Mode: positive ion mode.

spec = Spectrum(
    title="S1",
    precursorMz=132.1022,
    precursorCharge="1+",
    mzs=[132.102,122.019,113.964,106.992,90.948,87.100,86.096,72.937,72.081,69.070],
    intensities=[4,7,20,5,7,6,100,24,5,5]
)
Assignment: Ion C6H14NO2+, likely [M+H]+ of C6H13NO2; structure open. tR 1.9 min.
Peak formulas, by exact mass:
  69.070 C5H9+ loss of CH5NO2
  72.081 C4H10N+ loss of C2H4O2
  86.096 C5H12N+ loss of CH2O2
  132.102 C6H14NO2+ (precursor)
Possible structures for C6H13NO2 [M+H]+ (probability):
  Leucine, CC(C)CC(N)C(=O)O: 29%
  Isoleucine, CCC(C)C(N)C(=O)O: 12%
  Norleucine, CCCCC(N)C(=O)O: 5%
  other: 54%

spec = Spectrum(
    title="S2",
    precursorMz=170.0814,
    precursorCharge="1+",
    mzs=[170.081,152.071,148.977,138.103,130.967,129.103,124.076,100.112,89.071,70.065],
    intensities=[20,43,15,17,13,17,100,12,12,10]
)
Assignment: Composition C8H12NO3+; not identified further. May be an in-source fragment. tR 0.6 min.
Peak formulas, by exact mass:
  70.065 C4H8N+
  124.076 C7H10NO+ loss of CH2O2
  152.071 C8H10NO2+ loss of H2O
  170.081 C8H12NO3+ (precursor)

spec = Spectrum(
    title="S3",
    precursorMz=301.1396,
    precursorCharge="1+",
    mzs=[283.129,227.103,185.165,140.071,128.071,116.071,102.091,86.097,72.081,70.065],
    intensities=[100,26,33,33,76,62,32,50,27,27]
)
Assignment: Ion C13H21N2O6+, likely [M+H]+ of C13H20N2O6; structure open. tR 0.7 min.
Peak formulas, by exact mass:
  70.065 C4H8N+
  72.081 C4H10N+
  86.097 C5H12N+
  102.091 C5H12NO+
  116.071 C5H10NO2+
  128.071 C6H10NO2+
  140.071 C7H10NO2+
  185.165 C10H21N2O+
  227.103 C10H15N2O4+ loss of C3H6O2
  283.129 C13H19N2O5+ loss of H2O

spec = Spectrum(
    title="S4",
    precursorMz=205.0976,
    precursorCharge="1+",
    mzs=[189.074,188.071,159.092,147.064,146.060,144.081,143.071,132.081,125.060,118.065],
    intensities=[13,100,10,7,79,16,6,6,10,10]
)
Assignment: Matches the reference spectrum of Tryptophan. Formula C11H12N2O2, ion [M+H]+, structure NC(Cc1c[nH]c2ccccc12)C(=O)O. The isomer O=C(O)CNCc1c[nH]c2ccccc12 fits about as well. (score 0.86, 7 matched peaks). tR 1.1 min.
Peak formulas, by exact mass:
  118.065 C8H8N+ loss of C3H5NO2
  132.081 C9H10N+ loss of C2H3NO2
  144.081 C10H10N+ loss of CH3NO2
  146.060 C9H8NO+ loss of C2H5NO
  159.092 C10H11N2+ loss of CH2O2
  188.071 C11H10NO2+ loss of NH3

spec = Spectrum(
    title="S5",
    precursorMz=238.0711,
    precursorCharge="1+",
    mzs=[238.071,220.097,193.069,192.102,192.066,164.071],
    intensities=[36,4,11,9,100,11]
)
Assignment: Composition C11H12NO5+; not identified further. tR 0.7 min.
Peak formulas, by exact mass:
  164.071 C9H10NO2+ loss of C2H2O3
  192.066 C10H10NO3+ loss of CH2O2
  238.071 C11H12NO5+ (precursor)

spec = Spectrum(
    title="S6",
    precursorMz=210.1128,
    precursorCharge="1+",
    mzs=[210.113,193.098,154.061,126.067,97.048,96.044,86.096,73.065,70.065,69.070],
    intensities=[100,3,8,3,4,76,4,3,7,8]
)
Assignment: Ion formula probably C11H16NO3+. tR 1.3 min.
Peak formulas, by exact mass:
  69.070 C5H9+
  70.065 C4H8N+
  73.065 C4H9O+
  86.096 C5H12N+
  96.044 C5H6NO+
  210.113 C11H16NO3+ (precursor)
Possible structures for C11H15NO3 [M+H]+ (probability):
  6-(4-oxo-1-pyridinyl)hexanoic acid, O=C(O)CCCCCn1ccc(=O)cc1: 11%
  6-pyridin-3-yloxyhexanoic acid, O=C(O)CCCCCOc1cccnc1: 5%
  other: 84%

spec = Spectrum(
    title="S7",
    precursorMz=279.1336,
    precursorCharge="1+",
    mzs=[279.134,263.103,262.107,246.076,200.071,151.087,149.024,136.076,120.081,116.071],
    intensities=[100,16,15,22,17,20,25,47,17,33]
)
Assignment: Ion C14H19N2O4+, likely [M+H]+ of C14H18N2O4; structure open. tR 0.8 min.
Peak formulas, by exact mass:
  116.071 C5H10NO2+
  120.081 C8H10N+
  136.076 C8H10NO+
  149.024 C8H5O3+
  151.087 C8H11N2O+
  200.071 C12H10NO2+ loss of C2H9NO2
  262.107 C14H16NO4+ loss of NH3
  263.103 C13H15N2O4+ loss of CH4
  279.134 C14H19N2O4+ (precursor)

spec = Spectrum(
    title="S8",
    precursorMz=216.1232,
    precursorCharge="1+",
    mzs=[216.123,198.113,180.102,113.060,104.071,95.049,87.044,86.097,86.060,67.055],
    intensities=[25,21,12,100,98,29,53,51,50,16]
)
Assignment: Composition C10H18NO4+; not identified further. tR 1.6 min.
Peak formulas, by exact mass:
  67.055 C5H7+
  86.060 C4H8NO+
  86.097 C5H12N+
  87.044 C4H7O2+
  95.049 C6H7O+
  104.071 C4H10NO2+
  113.060 C6H9O2+
  180.102 C10H14NO2+ loss of 2 H2O
  198.113 C10H16NO3+ loss of H2O
  216.123 C10H18NO4+ (precursor)
Possible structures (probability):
  Fuscoatramide, CC(=CC(=O)NCCCC(=O)O)CCO as [M+H]+: 8%
  Hopantenic acid, CC(C)(CO)C(O)C(=O)NCCCC(=O)O as [M+H-H2O]+: 6%
  other: 86%

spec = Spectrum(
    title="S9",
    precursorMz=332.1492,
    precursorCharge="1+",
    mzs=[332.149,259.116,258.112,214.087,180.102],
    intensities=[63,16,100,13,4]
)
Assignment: Ion C18H22NO5+, likely [M+H]+ of C18H21NO5; structure open. tR 1.3 min.
Peak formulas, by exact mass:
  214.087 C13H12NO2+
  258.112 C15H16NO3+ loss of C3H6O2
  332.149 C18H22NO5+ (precursor)

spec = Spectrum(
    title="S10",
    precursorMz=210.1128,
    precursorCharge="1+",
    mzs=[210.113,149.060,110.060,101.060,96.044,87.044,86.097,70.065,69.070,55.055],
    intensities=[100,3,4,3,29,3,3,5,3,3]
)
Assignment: Composition C11H16NO3+; not identified further. tR 1.6 min.
Peak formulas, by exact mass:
  55.055 C4H7+
  69.070 C5H9+
  70.065 C4H8N+
  86.097 C5H12N+
  87.044 C4H7O2+
  96.044 C5H6NO+
  101.060 C5H9O2+
  110.060 C6H8NO+
  149.060 C9H9O2+ loss of C2H7NO
  210.113 C11H16NO3+ (precursor)

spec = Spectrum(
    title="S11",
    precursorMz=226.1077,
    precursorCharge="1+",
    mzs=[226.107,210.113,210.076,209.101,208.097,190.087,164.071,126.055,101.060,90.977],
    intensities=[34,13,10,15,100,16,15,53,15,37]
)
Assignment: Ion C11H16NO4+, likely [M+H]+ of C11H15NO4; structure open. tR 1.5 min.
Peak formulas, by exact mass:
  101.060 C5H9O2+
  126.055 C6H8NO2+
  164.071 C9H10NO2+ loss of C2H6O2
  190.087 C11H12NO2+ loss of 2 H2O
  208.097 C11H14NO3+ loss of H2O
  210.076 C10H12NO4+ loss of CH4
  226.107 C11H16NO4+ (precursor)

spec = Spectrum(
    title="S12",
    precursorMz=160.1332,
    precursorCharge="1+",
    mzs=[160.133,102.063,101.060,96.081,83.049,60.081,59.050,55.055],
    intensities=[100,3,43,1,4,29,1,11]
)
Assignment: Composition C8H18NO2+; not identified further. tR 0.3 min.
Peak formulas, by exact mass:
  55.055 C4H7+
  60.081 C3H10N+
  83.049 C5H7O+ loss of C3H11NO
  101.060 C5H9O2+ loss of C3H9N
  160.133 C8H18NO2+ (precursor)

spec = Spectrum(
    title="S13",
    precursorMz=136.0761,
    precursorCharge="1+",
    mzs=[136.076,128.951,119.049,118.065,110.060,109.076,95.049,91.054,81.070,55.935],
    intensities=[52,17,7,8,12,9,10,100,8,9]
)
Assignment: Composition C8H10NO+; not identified further. tR 1.5 min.
Peak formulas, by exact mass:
  81.070 C6H9+ loss of C2HNO
  91.054 C7H7+ loss of CH3NO
  95.049 C6H7O+ loss of C2H3N
  110.060 C6H8NO+ loss of C2H2
  118.065 C8H8N+ loss of H2O
  119.049 C8H7O+ loss of NH3
  136.076 C8H10NO+ (precursor)

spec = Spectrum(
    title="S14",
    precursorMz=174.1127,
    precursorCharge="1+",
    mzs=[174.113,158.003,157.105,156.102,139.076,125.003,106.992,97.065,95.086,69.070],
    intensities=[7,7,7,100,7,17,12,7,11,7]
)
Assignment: Ion C8H16NO3+, likely [M+H]+ of C8H15NO3; structure open. tR 1.7 min.
Peak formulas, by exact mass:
  69.070 C5H9+
  95.086 C7H11+ loss of CH5NO3
  97.065 C6H9O+ loss of C2H7NO2
  139.076 C8H11O2+ loss of H2O + NH3
  156.102 C8H14NO2+ loss of H2O
  174.113 C8H16NO3+ (precursor)
Possible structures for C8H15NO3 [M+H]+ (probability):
  8-amino-3-oxooctanoic acid, NCCCCCC(=O)CC(=O)O: 10%
  other: 90%

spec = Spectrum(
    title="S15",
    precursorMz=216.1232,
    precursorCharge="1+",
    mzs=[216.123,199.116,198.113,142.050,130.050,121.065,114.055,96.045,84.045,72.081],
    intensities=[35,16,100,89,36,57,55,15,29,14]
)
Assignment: Ion C10H18NO4+, likely [M+H]+ of C10H17NO4; structure open. tR 0.9 min.
Peak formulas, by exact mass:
  72.081 C4H10N+
  84.045 C4H6NO+
  96.045 C5H6NO+
  114.055 C5H8NO2+
  121.065 C8H9O+ loss of C2H9NO3
  130.050 C5H8NO3+ loss of C5H10O
  142.050 C6H8NO3+ loss of C4H10O
  198.113 C10H16NO3+ loss of H2O
  216.123 C10H18NO4+ (precursor)
Possible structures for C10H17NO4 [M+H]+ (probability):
  CC(C)(O)CCN1C(=O)CCC1C(=O)O: 42%
  other: 58%

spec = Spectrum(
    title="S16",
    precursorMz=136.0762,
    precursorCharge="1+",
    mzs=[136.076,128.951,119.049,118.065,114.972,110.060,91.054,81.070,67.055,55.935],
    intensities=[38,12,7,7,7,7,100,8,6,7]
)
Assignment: Composition C8H10NO+; not identified further. tR 1.9 min.
Peak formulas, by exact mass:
  67.055 C5H7+ loss of C3H3NO
  81.070 C6H9+ loss of C2HNO
  91.054 C7H7+ loss of CH3NO
  110.060 C6H8NO+ loss of C2H2
  118.065 C8H8N+ loss of H2O
  119.049 C8H7O+ loss of NH3
  136.076 C8H10NO+ (precursor)

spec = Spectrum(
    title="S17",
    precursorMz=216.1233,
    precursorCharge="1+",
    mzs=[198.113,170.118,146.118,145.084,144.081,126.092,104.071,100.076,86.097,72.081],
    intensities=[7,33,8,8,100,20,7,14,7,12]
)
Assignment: Ion C10H18NO4+, likely [M+H]+ of C10H17NO4; structure open. tR 1.9 min.
Peak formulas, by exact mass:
  72.081 C4H10N+
  86.097 C5H12N+
  100.076 C5H10NO+
  104.071 C4H10NO2+
  126.092 C7H12NO+ loss of C3H6O3
  144.081 C10H10N+ loss of H8O4
  146.118 C7H16NO2+ loss of C3H2O2
  170.118 C9H16NO2+ loss of CH2O2
  198.113 C10H16NO3+ loss of H2O

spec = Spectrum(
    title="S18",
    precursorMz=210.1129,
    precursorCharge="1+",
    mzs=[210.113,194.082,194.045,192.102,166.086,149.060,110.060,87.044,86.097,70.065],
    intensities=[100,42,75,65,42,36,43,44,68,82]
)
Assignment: Composition C11H16NO3+; not identified further. tR 1.1 min.
Peak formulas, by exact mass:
  70.065 C4H8N+
  86.097 C5H12N+
  87.044 C4H7O2+
  110.060 C6H8NO+
  149.060 C9H9O2+ loss of C2H7NO
  166.086 C9H12NO2+ loss of C2H4O
  192.102 C11H14NO2+ loss of H2O
  194.082 C10H12NO3+ loss of CH4
  210.113 C11H16NO3+ (precursor)

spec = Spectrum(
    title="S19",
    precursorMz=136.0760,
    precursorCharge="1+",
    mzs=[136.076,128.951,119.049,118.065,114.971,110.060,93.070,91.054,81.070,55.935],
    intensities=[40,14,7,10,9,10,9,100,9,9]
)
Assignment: Composition C8H10NO+; not identified further. tR 1.7 min.
Peak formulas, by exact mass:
  81.070 C6H9+ loss of C2HNO
  91.054 C7H7+ loss of CH3NO
  93.070 C7H9+ loss of HNCO
  110.060 C6H8NO+ loss of C2H2
  118.065 C8H8N+ loss of H2O
  119.049 C8H7O+ loss of NH3
  136.076 C8H10NO+ (precursor)

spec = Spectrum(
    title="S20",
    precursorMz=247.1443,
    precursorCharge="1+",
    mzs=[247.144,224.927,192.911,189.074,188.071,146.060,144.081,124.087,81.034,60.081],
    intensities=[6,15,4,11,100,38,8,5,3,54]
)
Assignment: Level 3: C14H18N2O2 | [M+H]+ | Hypaphorine or isomer | C[N+](C)(C)C(Cc1c[nH]c2ccccc12)C(=O)[O-]. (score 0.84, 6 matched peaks). tR 1.5 min.
Peak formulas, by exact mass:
  60.081 C3H10N+
  144.081 C10H10N+
  146.060 C9H8NO+
  188.071 C11H10NO2+ loss of C3H9N
  247.144 C14H19N2O2+ (precursor)

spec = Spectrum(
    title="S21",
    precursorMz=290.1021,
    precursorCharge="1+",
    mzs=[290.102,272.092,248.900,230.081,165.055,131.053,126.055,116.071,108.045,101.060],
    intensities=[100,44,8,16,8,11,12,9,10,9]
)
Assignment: Ion formula probably C15H16NO5+. May be an in-source fragment. tR 1.8 min.
Peak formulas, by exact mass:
  101.060 C5H9O2+
  108.045 C6H6NO+
  116.071 C5H10NO2+
  126.055 C6H8NO2+
  165.055 C9H9O3+
  230.081 C13H12NO3+ loss of C2H4O2
  272.092 C15H14NO4+ loss of H2O
  290.102 C15H16NO5+ (precursor)

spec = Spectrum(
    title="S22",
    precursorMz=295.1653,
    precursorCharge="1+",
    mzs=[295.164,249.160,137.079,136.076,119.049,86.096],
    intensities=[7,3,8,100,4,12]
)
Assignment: [M+H]+, C15H22N2O4, C(C)(C)CC(NC(=O)C(N)Cc1ccc(O)cc1)C(=O)O, H-Tyr-Leu-OH [level 2] Could also be H-Tyr-Ile-OH (CCC(C)C(NC(=O)C(N)Cc1ccc(O)cc1)C(=O)O). tR 1.4 min.
Peak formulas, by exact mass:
  86.096 C5H12N+
  119.049 C8H7O+
  136.076 C8H10NO+
  249.160 C14H21N2O2+ loss of CH2O2
  295.164 C15H23N2O4+ (precursor)

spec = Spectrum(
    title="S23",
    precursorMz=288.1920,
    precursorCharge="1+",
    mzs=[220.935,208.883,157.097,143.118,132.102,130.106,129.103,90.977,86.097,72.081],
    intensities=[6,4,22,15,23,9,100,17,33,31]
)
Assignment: Ion C13H26N3O4+, likely [M+H]+ of C13H25N3O4; structure open. tR 1.9 min.
Peak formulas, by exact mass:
  72.081 C4H10N+
  86.097 C5H12N+
  129.103 C6H13N2O+
  132.102 C6H14NO2+
  143.118 C7H15N2O+
  157.097 C7H13N2O2+
Possible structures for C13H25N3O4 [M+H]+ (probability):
  Gly-Val-Leu, CC(C)CC(NC(=O)C(NC(=O)CN)C(C)C)C(=O)O: 32%
  Gly-Val-Ile, CCC(C)C(NC(=O)C(NC(=O)CN)C(C)C)C(=O)O: 7%
  other: 61%

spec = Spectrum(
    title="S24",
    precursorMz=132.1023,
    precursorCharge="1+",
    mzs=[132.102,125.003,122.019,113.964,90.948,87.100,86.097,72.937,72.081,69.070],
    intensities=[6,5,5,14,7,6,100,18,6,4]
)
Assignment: Ion C6H14NO2+, likely [M+H]+ of C6H13NO2; structure open. tR 1.3 min.
Peak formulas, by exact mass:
  69.070 C5H9+ loss of CH5NO2
  72.081 C4H10N+ loss of C2H4O2
  86.097 C5H12N+ loss of CH2O2
  132.102 C6H14NO2+ (precursor)
Possible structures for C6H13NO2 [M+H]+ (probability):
  Leucine, CC(C)CC(N)C(=O)O: 29%
  Isoleucine, CCC(C)C(N)C(=O)O: 12%
  Norleucine, CCCCC(N)C(=O)O: 5%
  other: 54%

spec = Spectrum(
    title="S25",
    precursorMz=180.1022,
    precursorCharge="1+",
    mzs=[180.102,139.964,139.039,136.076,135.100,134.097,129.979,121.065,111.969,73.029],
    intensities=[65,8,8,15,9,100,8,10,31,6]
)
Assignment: Ion C10H14NO2+, likely [M+H]+ of C10H13NO2; structure open. tR 0.6 min.
Peak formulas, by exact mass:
  73.029 C3H5O2+
  121.065 C8H9O+ loss of C2H5NO
  134.097 C9H12N+ loss of CH2O2
  136.076 C8H10NO+ loss of C2H4O
  180.102 C10H14NO2+ (precursor)
Possible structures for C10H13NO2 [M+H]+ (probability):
  N-Methylphenylalanine, CNC(Cc1ccccc1)C(=O)O: 10%
  other: 90%

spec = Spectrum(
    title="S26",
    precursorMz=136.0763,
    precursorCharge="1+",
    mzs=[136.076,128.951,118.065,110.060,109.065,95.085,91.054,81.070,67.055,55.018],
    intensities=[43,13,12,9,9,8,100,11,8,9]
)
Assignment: Composition C8H10NO+; not identified further. tR 1.3 min.
Peak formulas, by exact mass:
  55.018 C3H3O+ loss of C5H7N
  67.055 C5H7+ loss of C3H3NO
  81.070 C6H9+ loss of C2HNO
  91.054 C7H7+ loss of CH3NO
  109.065 C7H9O+ loss of HCN
  110.060 C6H8NO+ loss of C2H2
  118.065 C8H8N+ loss of H2O
  136.076 C8H10NO+ (precursor)

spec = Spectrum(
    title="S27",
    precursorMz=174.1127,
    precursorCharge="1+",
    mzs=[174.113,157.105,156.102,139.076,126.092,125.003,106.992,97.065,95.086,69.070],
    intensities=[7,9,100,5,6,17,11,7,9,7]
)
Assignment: Ion C8H16NO3+, likely [M+H]+ of C8H15NO3; structure open. tR 1.5 min.
Peak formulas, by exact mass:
  69.070 C5H9+
  95.086 C7H11+ loss of CH5NO3
  97.065 C6H9O+ loss of C2H7NO2
  126.092 C7H12NO+ loss of CH4O2
  139.076 C8H11O2+ loss of H2O + NH3
  156.102 C8H14NO2+ loss of H2O
  174.113 C8H16NO3+ (precursor)
Possible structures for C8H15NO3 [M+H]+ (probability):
  8-amino-3-oxooctanoic acid, NCCCCCC(=O)CC(=O)O: 10%
  other: 90%

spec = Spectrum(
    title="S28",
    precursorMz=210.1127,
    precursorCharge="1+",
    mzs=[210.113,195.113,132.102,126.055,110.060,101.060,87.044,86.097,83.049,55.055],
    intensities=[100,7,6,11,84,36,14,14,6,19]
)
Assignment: Composition C11H16NO3+; not identified further. tR 0.3 min.
Peak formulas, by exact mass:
  55.055 C4H7+
  83.049 C5H7O+
  86.097 C5H12N+
  87.044 C4H7O2+
  101.060 C5H9O2+
  110.060 C6H8NO+
  126.055 C6H8NO2+ loss of C5H8O
  210.113 C11H16NO3+ (precursor)
Possible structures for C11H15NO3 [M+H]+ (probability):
  5-(4-methyl-2-oxo-1-pyridinyl)pentanoic acid, Cc1ccn(CCCCC(=O)O)c(=O)c1: 6%
  5-(3-methyl-2-oxo-1-pyridinyl)pentanoic acid, Cc1cccn(CCCCC(=O)O)c1=O: 4%
  other: 90%

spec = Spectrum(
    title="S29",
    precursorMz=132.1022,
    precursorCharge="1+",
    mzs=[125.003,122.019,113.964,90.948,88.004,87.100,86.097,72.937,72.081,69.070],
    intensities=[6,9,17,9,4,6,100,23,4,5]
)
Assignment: Ion C6H14NO2+, likely [M+H]+ of C6H13NO2; structure open. tR 1.7 min.
Peak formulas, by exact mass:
  69.070 C5H9+ loss of CH5NO2
  72.081 C4H10N+ loss of C2H4O2
  86.097 C5H12N+ loss of CH2O2
Possible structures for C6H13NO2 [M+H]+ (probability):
  Leucine, CC(C)CC(N)C(=O)O: 14%
  Isoleucine, CCC(C)C(N)C(=O)O: 12%
  Norleucine, CCCCC(N)C(=O)O: 5%
  other: 69%

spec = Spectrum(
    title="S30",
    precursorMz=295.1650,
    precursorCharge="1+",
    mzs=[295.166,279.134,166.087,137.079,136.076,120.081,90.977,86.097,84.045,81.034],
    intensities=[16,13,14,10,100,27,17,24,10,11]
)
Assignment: Formula C15H22N2O4, ion [M+H]+. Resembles H-Tyr-Leu-OH (CC(C)CC(NC(=O)C(N)Cc1ccc(O)cc1)C(=O)O) but not peak for peak; possibly an isomer. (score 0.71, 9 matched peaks). tR 1.6 min.
Peak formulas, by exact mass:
  84.045 C4H6NO+
  86.097 C5H12N+
  120.081 C8H10N+
  136.076 C8H10NO+
  166.087 C9H12NO2+
  295.166 C15H23N2O4+ (precursor)

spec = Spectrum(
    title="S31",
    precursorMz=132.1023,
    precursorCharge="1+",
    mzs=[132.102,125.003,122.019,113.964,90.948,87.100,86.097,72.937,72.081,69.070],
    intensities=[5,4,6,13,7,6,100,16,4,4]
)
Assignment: Ion C6H14NO2+, likely [M+H]+ of C6H13NO2; structure open. tR 1.1 min.
Peak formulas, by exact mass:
  69.070 C5H9+ loss of CH5NO2
  72.081 C4H10N+ loss of C2H4O2
  86.097 C5H12N+ loss of CH2O2
  132.102 C6H14NO2+ (precursor)
Possible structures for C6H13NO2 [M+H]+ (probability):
  Leucine, CC(C)CC(N)C(=O)O: 29%
  Isoleucine, CCC(C)C(N)C(=O)O: 12%
  Norleucine, CCCCC(N)C(=O)O: 5%
  other: 54%

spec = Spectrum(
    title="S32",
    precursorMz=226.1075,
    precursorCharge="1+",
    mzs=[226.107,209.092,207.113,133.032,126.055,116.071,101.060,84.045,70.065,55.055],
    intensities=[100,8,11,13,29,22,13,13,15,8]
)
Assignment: Composition C11H16NO4+; not identified further. tR 0.6 min.
Peak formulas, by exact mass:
  55.055 C4H7+
  70.065 C4H8N+
  84.045 C4H6NO+
  101.060 C5H9O2+
  116.071 C5H10NO2+
  126.055 C6H8NO2+
  226.107 C11H16NO4+ (precursor)

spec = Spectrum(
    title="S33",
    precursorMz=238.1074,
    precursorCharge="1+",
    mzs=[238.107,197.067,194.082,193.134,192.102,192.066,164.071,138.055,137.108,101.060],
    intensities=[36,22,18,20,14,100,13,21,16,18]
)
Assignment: Ion C12H16NO4+, likely [M+H]+ of C12H15NO4; structure open. tR 0.8 min.
Peak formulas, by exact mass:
  101.060 C5H9O2+
  138.055 C7H8NO2+
  164.071 C9H10NO2+ loss of C3H6O2
  192.066 C10H10NO3+ loss of C2H6O
  192.102 C11H14NO2+ loss of CH2O2
  194.082 C10H12NO3+ loss of C2H4O
  238.107 C12H16NO4+ (precursor)

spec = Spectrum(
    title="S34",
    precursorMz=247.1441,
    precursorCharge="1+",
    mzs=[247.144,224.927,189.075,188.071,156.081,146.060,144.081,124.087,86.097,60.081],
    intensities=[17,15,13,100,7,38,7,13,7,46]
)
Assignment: C14H18N2O2, [M+H]+: Hypaphorine or an isomer (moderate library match). O=C([O-])C(Cc1c[nH]c2ccccc12)[N+](C)(C)C. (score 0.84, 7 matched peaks). tR 1.9 min.
Peak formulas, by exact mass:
  60.081 C3H10N+
  144.081 C10H10N+
  146.060 C9H8NO+
  188.071 C11H10NO2+ loss of C3H9N
  247.144 C14H19N2O2+ (precursor)

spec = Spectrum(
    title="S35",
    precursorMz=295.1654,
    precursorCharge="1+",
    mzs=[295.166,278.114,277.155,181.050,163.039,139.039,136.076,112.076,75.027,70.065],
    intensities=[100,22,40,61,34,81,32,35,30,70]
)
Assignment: Ion formula probably C15H23N2O4+. tR 1.9 min.
Peak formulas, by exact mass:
  70.065 C4H8N+
  112.076 C6H10NO+
  136.076 C8H10NO+
  139.039 C7H7O3+
  163.039 C9H7O3+
  181.050 C9H9O4+
  277.155 C15H21N2O3+ loss of H2O
  295.166 C15H23N2O4+ (precursor)

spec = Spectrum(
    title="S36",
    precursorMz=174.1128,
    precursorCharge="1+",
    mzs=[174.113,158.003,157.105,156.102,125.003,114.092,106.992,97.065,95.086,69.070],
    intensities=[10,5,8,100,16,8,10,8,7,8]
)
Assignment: Ion C8H16NO3+, likely [M+H]+ of C8H15NO3; structure open. tR 1.3 min.
Peak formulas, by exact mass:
  69.070 C5H9+
  95.086 C7H11+ loss of CH5NO3
  97.065 C6H9O+ loss of C2H7NO2
  114.092 C6H12NO+ loss of C2H4O2
  156.102 C8H14NO2+ loss of H2O
  174.113 C8H16NO3+ (precursor)
Possible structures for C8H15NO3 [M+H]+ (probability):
  8-amino-3-oxooctanoic acid, NCCCCCC(=O)CC(=O)O: 10%
  other: 90%

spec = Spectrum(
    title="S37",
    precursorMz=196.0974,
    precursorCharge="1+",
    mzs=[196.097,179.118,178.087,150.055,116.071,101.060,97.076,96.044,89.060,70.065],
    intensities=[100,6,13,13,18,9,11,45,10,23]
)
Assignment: Composition C10H14NO3+; not identified further. tR 0.6 min.
Peak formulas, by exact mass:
  70.065 C4H8N+
  89.060 C4H9O2+
  96.044 C5H6NO+
  101.060 C5H9O2+ loss of C5H5NO
  116.071 C5H10NO2+ loss of C5H4O
  150.055 C8H8NO2+ loss of C2H6O
  178.087 C10H12NO2+ loss of H2O
  196.097 C10H14NO3+ (precursor)

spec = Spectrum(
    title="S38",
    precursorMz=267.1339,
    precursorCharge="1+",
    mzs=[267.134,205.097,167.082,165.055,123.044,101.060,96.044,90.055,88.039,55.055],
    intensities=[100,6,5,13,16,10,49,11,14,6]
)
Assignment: Ion C13H19N2O4+, likely [M+H]+ of C13H18N2O4; structure open. tR 0.7 min.
Peak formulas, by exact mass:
  55.055 C4H7+
  88.039 C3H6NO2+
  90.055 C3H8NO2+
  96.044 C5H6NO+
  101.060 C5H9O2+
  123.044 C7H7O2+
  165.055 C9H9O3+
  167.082 C8H11N2O2+
  205.097 C11H13N2O2+ loss of C2H6O2
  267.134 C13H19N2O4+ (precursor)
